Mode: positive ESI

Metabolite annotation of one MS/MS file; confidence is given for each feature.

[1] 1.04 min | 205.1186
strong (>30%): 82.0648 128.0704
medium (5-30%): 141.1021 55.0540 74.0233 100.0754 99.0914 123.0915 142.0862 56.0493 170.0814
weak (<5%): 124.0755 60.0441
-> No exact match. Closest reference: 5-hydroxylysine, NCC(O)CCC(N)C(=O)O ([M+H]+ 163.1077), shifted by +42.0106 (+C2H2O). (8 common, 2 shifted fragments) Ion C8H17N2O4+, neutral C8H16N2O4. The formula is firmer than the structure.
Peaks: 55.0540: C4H7+; 56.0493: C3H6N+; 74.0233: C2H4NO2+; 82.0648: C5H8N+; 99.0914: C5H11N2+; 100.0754: C5H10NO+; 124.0755: C7H10NO+ loss of CH7NO3; 128.0704: C6H10NO2+ loss of C2H7NO2; 141.1021: C7H13N2O+ loss of CH2O2 + H2O; 142.0862: C7H12NO2+ loss of CH5NO2; 170.0814: C8H12NO3+ loss of H2O + NH3

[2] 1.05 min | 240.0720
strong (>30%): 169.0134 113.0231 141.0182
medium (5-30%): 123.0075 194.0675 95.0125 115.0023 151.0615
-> C7H14NO8+; most likely C7H10O8 as [M+NH4]+. No structure assigned.
Peaks: 95.0125: C5H3O2+; 113.0231: C5H5O3+; 115.0023: C4H3O4+; 141.0182: C6H5O4+ loss of CH9NO4; 169.0134: C7H5O5+ loss of H9NO3
Candidates for C7H10O8 [M+NH4]+, with the chance of each: 3,4,5-trihydroxyoxane-2,6-dicarboxylic acid, O=C(O)C1OC(C(=O)O)C(O)C(O)C1O 11%; 3-Deoxy-lyxo-heptulosaric acid, O=C(O)C1OC(O)(C(=O)O)CC(O)C1O 4%; O=C(O)C1OC(O)C(O)C(O)C1C(=O)O (in silico) 3%; 2,3,4-trihydroxy-6-oxoheptanedioic acid, O=C(O)C(=O)CC(O)C(O)C(O)C(=O)O 3%; something else 79%

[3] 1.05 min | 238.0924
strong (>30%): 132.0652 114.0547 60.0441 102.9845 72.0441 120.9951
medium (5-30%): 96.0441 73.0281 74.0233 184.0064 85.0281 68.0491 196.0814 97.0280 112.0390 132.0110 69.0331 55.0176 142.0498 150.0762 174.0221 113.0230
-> C8H16NO7+; most likely C8H15NO7 as [M+H]+. No structure assigned.
Peaks: 55.0176: C3H3O+; 60.0441: C2H6NO+; 68.0491: C4H6N+; 69.0331: C4H5O+; 72.0441: C3H6NO+; 73.0281: C3H5O2+; 74.0233: C2H4NO2+; 85.0281: C4H5O2+; 96.0441: C5H6NO+; 97.0280: C5H5O2+; 112.0390: C5H6NO2+; 113.0230: C5H5O3+; 114.0547: C5H8NO2+; 132.0652: C5H10NO3+; 142.0498: C6H8NO3+ loss of C2H8O4; 150.0762: C5H12NO4+ loss of C3H4O3; 196.0814: C6H14NO6+ loss of C2H2O
Candidates for C8H15NO7 [M+H]+, with the chance of each: N-acetyl-glucosaminic acid, CC(=O)NC(C(=O)O)C(O)C(O)C(O)CO 27%; acetyl (2R,3R,4S)-2-amino-3,4,5,6-tetrahydroxyhexanoate, CC(=O)OC(=O)C(N)C(O)C(O)C(O)CO 6%; CC(=O)OC(C(N)C(=O)O)C(O)C(O)CO (in silico) 3%; something else 64%
